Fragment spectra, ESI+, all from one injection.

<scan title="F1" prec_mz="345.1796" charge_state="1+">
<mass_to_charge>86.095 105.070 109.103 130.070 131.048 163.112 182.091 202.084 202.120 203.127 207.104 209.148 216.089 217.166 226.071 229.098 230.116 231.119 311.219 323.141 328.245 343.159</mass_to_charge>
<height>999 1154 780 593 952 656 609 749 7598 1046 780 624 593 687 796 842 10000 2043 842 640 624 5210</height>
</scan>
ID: C19H25N2O4+; most likely C19H24N2O4 as [M+H]+. No structure assigned. Estimated probability 0.95. Observed at 241 s.
Peaks:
86.095 = C5H12N+
105.070 = C8H9+
131.048 = C9H7O+
163.112 = C11H15O+
202.084 = C12H12NO2+
202.120 = C13H16NO+
229.098 = C13H13N2O2+
230.116 = C14H16NO2+

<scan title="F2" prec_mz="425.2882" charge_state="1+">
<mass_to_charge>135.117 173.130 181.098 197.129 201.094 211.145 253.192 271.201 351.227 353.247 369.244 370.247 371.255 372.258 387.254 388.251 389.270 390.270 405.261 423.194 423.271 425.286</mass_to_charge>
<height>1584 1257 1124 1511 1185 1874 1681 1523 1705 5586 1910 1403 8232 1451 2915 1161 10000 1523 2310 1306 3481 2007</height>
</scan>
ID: C24H41O6+; most likely C24H40O6 as [M+H]+. No structure assigned. Likely class: Steroids and steroid derivatives. Estimated probability 0.92. Observed at 241 s.
Peaks:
135.117 = C10H15+
173.130 = C13H17+
353.247 = C24H33O2+
371.255 = C24H35O3+
389.270 = C24H37O4+
425.286 = precursor

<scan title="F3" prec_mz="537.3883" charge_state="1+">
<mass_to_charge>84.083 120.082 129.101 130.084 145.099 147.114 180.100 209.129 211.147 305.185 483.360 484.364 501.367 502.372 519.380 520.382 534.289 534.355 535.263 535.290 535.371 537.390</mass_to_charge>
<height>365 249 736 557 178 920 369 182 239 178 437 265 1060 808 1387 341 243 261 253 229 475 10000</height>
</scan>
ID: C30H53N2O6+; most likely C30H52N2O6 as [M+H]+. No structure assigned. Likely class: Steroids and steroid derivatives. Estimated probability 0.93. Observed at 242 s.
Peaks:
129.101 = C6H13N2O+
130.084 = C6H12NO2+
180.100 = C10H14NO2+
209.129 = C11H17N2O2+
211.147 = C16H19+
305.185 = C17H25N2O3+
483.360 = C30H47N2O3+
501.367 = C30H49N2O4+
519.380 = C30H51N2O5+
537.390 = precursor

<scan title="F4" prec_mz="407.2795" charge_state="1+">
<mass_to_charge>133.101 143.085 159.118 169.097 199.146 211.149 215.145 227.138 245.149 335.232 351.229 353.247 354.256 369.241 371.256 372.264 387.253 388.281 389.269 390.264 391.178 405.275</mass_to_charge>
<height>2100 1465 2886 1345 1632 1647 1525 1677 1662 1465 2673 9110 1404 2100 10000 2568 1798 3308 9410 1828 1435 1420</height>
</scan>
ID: Composition C24H39O5+; not identified further. Likely class: Steroids and steroid derivatives. Estimated probability 0.99. Observed at 246 s.
Peaks:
133.101 = C10H13+
143.085 = C11H11+
199.146 = C15H19+
211.149 = C16H19+
353.247 = C24H33O2+
371.256 = C24H35O3+
389.269 = C24H37O4+
Ranked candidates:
7-Ketodeoxycholic acid, CC(CCC(=O)O)C1CCC2C3C(=O)CC4CC(O)CCC4(C)C3CC(O)C12C as [M+H]+ 4%
CC(CCC(=O)O)C1CCC2C3C(O)C(O)C4CC(O)CCC4(C)C3CC(O)C12C as [M+H-H2O]+ 3%
3alpha,12beta-Dihydroxy-11-oxo-5beta-cholan-24-oic Acid, CC(CCC(=O)O)C1CCC2C3CCC4CC(O)CCC4(C)C3C(=O)C(O)C12C as [M+H]+ 3%
other 90%

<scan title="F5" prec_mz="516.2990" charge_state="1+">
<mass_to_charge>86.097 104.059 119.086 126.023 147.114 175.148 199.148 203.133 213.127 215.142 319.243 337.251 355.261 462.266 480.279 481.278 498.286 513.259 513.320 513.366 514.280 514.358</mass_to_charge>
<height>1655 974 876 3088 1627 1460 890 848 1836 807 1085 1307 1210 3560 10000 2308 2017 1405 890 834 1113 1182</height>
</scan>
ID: Composition C26H46NO7S+; not identified further. Likely class: Steroids and steroid derivatives. Estimated probability 1.00. Observed at 247 s.
Peaks:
86.097 = C5H12N+
119.086 = C9H11+
175.148 = C13H19+
199.148 = C15H19+
213.127 = C15H17O+
215.142 = C15H19O+
337.251 = C24H33O+
355.261 = C24H35O2+
462.266 = C26H40NO4S+
480.279 = C26H42NO5S+
498.286 = C26H44NO6S+
Ranked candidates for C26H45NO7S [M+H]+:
taurohyocholic acid, CC(CCC(=O)NCCS(=O)(=O)O)C1CCC2C3C(O)C(O)C4CC(O)CCC4(C)C3CCC12C 6%
CC(CCC(=O)NCCS(=O)(=O)O)C1CCC2C3(O)CCC4CC(O)CCC4(C)C3CC(O)C12C 4%
other 90%

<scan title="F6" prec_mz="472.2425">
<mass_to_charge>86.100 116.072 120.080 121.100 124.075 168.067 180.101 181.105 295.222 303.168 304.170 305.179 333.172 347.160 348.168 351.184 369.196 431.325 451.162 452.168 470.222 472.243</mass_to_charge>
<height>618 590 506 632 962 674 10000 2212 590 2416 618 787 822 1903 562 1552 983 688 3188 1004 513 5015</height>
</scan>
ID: No confident match or formula. Observed at 255 s.

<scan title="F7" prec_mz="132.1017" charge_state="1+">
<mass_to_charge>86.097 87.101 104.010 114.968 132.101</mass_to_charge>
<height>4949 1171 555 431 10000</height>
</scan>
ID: C6H14NO2+; most likely C6H13NO2 as [M+H]+. No structure assigned. Likely class: Carboxylic acids and derivatives. Estimated probability 0.98. Observed at 259 s.
Peaks:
86.097 = C5H12N+
132.101 = precursor
Ranked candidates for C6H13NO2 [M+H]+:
Leucine, CC(C)CC(N)C(=O)O 34%
other 66%

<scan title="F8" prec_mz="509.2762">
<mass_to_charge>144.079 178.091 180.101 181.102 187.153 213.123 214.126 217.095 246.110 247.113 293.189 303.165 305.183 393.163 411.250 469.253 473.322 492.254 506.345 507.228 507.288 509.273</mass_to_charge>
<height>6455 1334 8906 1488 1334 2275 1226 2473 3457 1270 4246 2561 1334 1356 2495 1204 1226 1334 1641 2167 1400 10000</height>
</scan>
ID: No confident match or formula. Observed at 262 s.

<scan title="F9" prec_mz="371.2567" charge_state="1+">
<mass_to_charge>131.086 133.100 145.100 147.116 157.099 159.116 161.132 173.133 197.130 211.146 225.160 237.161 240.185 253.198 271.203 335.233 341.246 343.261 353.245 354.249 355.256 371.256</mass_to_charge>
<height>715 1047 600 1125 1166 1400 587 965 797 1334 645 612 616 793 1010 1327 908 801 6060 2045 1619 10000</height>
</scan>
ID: Composition C24H35O3+; not identified further. Likely class: Steroids and steroid derivatives. Possibly formed in the source. Estimated probability 1.00. Observed at 264 s.
Peaks:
131.086 = C10H11+
133.100 = C10H13+
145.100 = C11H13+
147.116 = C11H15+
159.116 = C12H15+
161.132 = C12H17+
173.133 = C13H17+
211.146 = C16H19+
237.161 = C18H21+
271.203 = C19H27O+
335.233 = C24H31O+
341.246 = C23H33O2+
343.261 = C23H35O2+
353.245 = C24H33O2+
371.256 = precursor

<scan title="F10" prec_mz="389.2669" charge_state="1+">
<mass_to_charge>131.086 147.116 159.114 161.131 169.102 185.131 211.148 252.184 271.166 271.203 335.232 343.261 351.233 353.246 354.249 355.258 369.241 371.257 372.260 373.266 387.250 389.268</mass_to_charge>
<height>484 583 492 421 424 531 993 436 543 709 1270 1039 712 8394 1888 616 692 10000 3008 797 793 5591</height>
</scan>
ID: Composition C24H37O4+; not identified further. Likely class: Steroids and steroid derivatives. Estimated probability 1.00. Observed at 266 s.
Peaks:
131.086 = C10H11+
147.116 = C11H15+
161.131 = C12H17+
169.102 = C13H13+
185.131 = C14H17+
211.148 = C16H19+
271.203 = C19H27O+
343.261 = C23H35O2+
353.246 = C24H33O2+
371.257 = C24H35O3+
389.268 = precursor

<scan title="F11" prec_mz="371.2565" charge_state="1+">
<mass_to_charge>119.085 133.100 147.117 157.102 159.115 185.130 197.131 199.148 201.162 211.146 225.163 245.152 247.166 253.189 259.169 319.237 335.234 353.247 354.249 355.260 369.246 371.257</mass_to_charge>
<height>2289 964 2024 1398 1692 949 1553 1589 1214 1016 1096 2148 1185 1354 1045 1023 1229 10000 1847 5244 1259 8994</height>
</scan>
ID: Composition C24H35O3+; not identified further. Likely class: Steroids and steroid derivatives. Possibly formed in the source. Estimated probability 1.00. Observed at 267 s.
Peaks:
119.085 = C9H11+
133.100 = C10H13+
147.117 = C11H15+
159.115 = C12H15+
185.130 = C14H17+
197.131 = C15H17+
199.148 = C15H19+
201.162 = C15H21+
211.146 = C16H19+
225.163 = C17H21+
245.152 = C16H21O2+
259.169 = C17H23O2+
335.234 = C24H31O+
353.247 = C24H33O2+
371.257 = precursor

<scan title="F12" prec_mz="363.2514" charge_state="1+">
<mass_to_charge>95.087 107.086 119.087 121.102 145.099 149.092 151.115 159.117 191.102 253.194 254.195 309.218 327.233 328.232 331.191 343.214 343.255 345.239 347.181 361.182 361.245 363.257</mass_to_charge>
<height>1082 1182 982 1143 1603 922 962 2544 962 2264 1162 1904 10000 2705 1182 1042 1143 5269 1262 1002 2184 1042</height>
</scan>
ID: Composition C22H35O4+; not identified further. Estimated probability 0.99. Observed at 269 s.
Peaks:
107.086 = C8H11+
121.102 = C9H13+
159.117 = C12H15+
253.194 = C19H25+
309.218 = C22H29O+
327.233 = C22H31O2+
345.239 = C22H33O3+

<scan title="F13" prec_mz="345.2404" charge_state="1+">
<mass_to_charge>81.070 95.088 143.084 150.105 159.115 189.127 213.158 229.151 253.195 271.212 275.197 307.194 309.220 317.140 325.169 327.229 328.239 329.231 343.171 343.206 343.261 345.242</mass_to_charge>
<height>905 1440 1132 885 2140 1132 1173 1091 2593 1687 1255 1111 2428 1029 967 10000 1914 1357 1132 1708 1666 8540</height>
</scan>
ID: Composition C22H33O3+; not identified further. Estimated probability 0.98. Observed at 270 s.
Peaks:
81.070 = C6H9+
143.084 = C11H11+
189.127 = C13H17O+
253.195 = C19H25+
275.197 = C18H27O2+
309.220 = C22H29O+
327.229 = C22H31O2+
345.242 = precursor

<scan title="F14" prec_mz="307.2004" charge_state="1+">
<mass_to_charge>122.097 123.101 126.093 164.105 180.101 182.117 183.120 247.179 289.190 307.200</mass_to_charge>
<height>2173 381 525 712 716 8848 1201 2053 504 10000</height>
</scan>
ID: Tentative composition C17H27N2O3+. Estimated probability 0.51. Observed at 273 s.
Peaks:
122.097 = C8H12N+
164.105 = C10H14NO+
180.101 = C10H14NO2+
182.117 = C10H16NO2+
247.179 = C15H23N2O+
289.190 = C17H25N2O2+
307.200 = precursor

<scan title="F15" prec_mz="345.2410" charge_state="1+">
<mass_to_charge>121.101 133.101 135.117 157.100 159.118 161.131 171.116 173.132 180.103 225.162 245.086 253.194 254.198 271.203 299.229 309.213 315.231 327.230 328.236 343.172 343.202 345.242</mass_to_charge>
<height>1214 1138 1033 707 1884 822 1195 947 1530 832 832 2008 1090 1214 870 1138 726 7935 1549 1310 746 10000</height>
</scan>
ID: Composition C22H33O3+; not identified further. Estimated probability 1.00. Observed at 275 s.
Peaks:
121.101 = C9H13+
133.101 = C10H13+
135.117 = C10H15+
157.100 = C12H13+
161.131 = C12H17+
171.116 = C13H15+
173.132 = C13H17+
225.162 = C17H21+
253.194 = C19H25+
271.203 = C19H27O+
315.231 = C21H31O2+
327.230 = C22H31O2+
345.242 = precursor

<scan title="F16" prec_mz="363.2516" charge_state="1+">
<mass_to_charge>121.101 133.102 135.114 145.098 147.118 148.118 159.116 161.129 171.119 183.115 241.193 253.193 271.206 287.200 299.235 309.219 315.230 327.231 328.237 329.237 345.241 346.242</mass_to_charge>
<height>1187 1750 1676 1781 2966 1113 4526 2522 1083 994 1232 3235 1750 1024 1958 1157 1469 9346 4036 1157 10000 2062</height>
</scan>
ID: Composition C22H35O4+; not identified further. Likely class: Steroids and steroid derivatives. Estimated probability 1.00. Observed at 275 s.
Peaks:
121.101 = C9H13+
159.116 = C12H15+
183.115 = C14H15+
241.193 = C18H25+
253.193 = C19H25+
271.206 = C19H27O+
287.200 = C19H27O2+
299.235 = C21H31O+
309.219 = C22H29O+
315.230 = C21H31O2+
327.231 = C22H31O2+
345.241 = C22H33O3+

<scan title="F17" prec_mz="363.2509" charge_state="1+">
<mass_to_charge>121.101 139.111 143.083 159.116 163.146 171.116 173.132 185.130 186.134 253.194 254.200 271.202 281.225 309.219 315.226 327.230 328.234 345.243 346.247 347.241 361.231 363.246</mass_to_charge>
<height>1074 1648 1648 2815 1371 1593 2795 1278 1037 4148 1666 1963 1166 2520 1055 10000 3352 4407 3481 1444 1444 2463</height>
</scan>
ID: Composition C22H35O4+; not identified further. Estimated probability 0.98. Observed at 276 s.
Peaks:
121.101 = C9H13+
139.111 = C9H15O+
159.116 = C12H15+
171.116 = C13H15+
173.132 = C13H17+
185.130 = C14H17+
253.194 = C19H25+
281.225 = C21H29+
309.219 = C22H29O+
327.230 = C22H31O2+
345.243 = C22H33O3+

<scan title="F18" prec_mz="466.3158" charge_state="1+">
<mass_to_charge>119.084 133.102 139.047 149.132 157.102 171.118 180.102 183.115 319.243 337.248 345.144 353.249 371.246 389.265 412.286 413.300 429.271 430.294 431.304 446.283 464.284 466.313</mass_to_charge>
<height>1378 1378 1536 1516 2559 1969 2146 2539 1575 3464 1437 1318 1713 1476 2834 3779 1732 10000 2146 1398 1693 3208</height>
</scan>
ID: glycocholic acid, CC(CCC(=O)NCC(=O)O)C1CCC2C3C(O)CC4CC(O)CCC4(C)C3CC(O)C12C or a close isomer (C26H43NO6, [M+H]+). Likely class: Steroids and steroid derivatives. Estimated probability 0.93. Observed at 277 s.
Peaks:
119.084 = C9H11+
133.102 = C10H13+
149.132 = C11H17+
180.102 = C10H14NO2+
183.115 = C14H15+
319.243 = C24H31+
389.265 = C24H37O4+
412.286 = C26H38NO3+
430.294 = C26H40NO4+
466.313 = precursor
Ranked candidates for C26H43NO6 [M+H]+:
glycocholic acid, CC(CCC(=O)NCC(=O)O)C1CCC2C3C(O)CC4CC(O)CCC4(C)C3CC(O)C12C 27%
glycohyocholic acid, CC(CCC(=O)NCC(=O)O)C1CCC2C3C(O)C(O)C4CC(O)CCC4(C)C3CCC12C 13%
CC(CCC(=O)NCC(=O)O)C1CCC2C3(O)CCC4CC(O)CCC4(C)C3CC(O)C12C 11%
CC(CCC(=O)O)C1CCC2C3C(O)CC4CC(O)CC(C(=O)CN)C4(C)C3CC(O)C12C 5%
CC(CCC(=O)NCC(=O)O)C1CCC2C3CC(O)C4CC(O)CCC4(C)C3CC(O)C12C 5%
other 39%

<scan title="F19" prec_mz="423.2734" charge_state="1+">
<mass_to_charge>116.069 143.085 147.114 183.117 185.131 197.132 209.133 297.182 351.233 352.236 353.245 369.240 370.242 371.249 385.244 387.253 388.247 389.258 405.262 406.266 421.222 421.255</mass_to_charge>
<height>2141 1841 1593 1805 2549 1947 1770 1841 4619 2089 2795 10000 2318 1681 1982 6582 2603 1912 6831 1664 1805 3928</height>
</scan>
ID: Composition C24H39O6+; not identified further. Likely class: Steroids and steroid derivatives. Estimated probability 0.97. Observed at 278 s.
Peaks:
143.085 = C11H11+
183.117 = C14H15+
185.131 = C14H17+
197.132 = C15H17+
209.133 = C16H17+
351.233 = C24H31O2+
369.240 = C24H33O3+
387.253 = C24H35O4+
405.262 = C24H37O5+
Ranked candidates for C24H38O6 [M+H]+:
CC(CCC(=O)O)C1CCC2C3C(O)CC4CC(O)CCC4(C)C3C(=O)C(O)C12C 9%
CC(CCC(=O)O)C1CCC2C3C(O)C(O)C4CC(O)CCC4(C)C3CC(=O)C12C (in silico) 4%
other 87%

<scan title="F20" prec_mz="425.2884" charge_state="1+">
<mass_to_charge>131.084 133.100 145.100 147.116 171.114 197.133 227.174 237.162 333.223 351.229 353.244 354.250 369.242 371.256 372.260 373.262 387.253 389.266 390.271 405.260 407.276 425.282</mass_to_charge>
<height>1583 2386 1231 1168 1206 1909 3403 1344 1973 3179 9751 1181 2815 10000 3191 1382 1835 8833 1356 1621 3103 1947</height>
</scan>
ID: C24H41O6+; most likely C24H40O6 as [M+H]+. No structure assigned. Likely class: Steroids and steroid derivatives. Estimated probability 0.94. Observed at 284 s.
Peaks:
131.084 = C10H11+
133.100 = C10H13+
145.100 = C11H13+
147.116 = C11H15+
197.133 = C15H17+
333.223 = C17H33O6+
353.244 = C24H33O2+
371.256 = C24H35O3+
389.266 = C24H37O4+
407.276 = C24H39O5+

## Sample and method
Organism: Mus musculus
MS platform: maXis
Preparation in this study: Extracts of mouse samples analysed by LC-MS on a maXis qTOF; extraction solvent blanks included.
Genotype: IgHEL transgenic
Model: STAM
Study: Steatohepatitis progresses to cancer via immunosuppression of HCC
Tags: HCC, NAFLD, NASH
